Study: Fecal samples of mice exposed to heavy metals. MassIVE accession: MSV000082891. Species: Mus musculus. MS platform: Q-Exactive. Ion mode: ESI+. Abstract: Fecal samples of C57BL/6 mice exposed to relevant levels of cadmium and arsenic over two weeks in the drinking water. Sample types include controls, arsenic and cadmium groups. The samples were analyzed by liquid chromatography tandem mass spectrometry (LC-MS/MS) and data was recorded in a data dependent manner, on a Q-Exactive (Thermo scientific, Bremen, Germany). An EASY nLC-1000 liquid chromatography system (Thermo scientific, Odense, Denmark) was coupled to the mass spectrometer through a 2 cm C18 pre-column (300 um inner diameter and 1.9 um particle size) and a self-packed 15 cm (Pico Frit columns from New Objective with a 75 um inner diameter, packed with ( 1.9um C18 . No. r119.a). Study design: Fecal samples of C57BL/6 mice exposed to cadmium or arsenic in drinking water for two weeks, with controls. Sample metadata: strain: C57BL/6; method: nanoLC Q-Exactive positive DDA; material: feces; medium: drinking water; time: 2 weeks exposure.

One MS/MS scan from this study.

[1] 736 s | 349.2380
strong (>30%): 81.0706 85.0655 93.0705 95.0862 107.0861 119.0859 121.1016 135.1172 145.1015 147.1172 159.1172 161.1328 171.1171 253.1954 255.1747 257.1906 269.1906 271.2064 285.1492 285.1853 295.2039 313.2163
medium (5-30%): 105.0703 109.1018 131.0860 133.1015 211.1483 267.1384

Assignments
1 (349.2380): Likely formula C21H32O4 ([M+H]+, ion C21H33O4+).
Assigned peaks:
- 313.2163 C21H29O2+ loss of 2 H2O
- 285.1853 C19H25O2+ loss of C2H8O2
- 271.2064 C19H27O+ loss of C2H6O3
- 269.1906 C19H25O+ loss of C2H8O3
- 257.1906 C18H25O+ loss of C3H8O3
- 255.1747 C18H23O+ loss of C3H10O3
- 253.1954 C19H25+ loss of C2H8O4
- 171.1171 C13H15+ loss of C8H18O4
- 161.1328 C12H17+ loss of C9H16O4
- 159.1172 C12H15+ loss of C9H18O4
- 147.1172 C11H15+
- 145.1015 C11H13+
- 135.1172 C10H15+
- 133.1015 C10H13+
- 131.0860 C10H11+
- 121.1016 C9H13+
- 119.0859 C9H11+
- 109.1018 C8H13+
- 107.0861 C8H11+
- 105.0703 C8H9+
- 95.0862 C7H11+
- 93.0705 C7H9+
- 85.0655 C5H9O+
- 81.0706 C6H9+
Chance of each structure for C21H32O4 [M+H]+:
- Alfadolone, CC12CC(=O)C3C(CCC4CC(O)CCC43C)C1CCC2C(=O)CO, p=0.27
- CC(=O)C1(O)CCC2C3CCC4CC(O)CCC4(C)C3C(=O)CC21C, p=0.15
- CC(=O)OC1(O)CCC2(C)C(CCC3C4CCC(=O)C4(C)CCC32)C1, p=0.04
- other, p=0.54
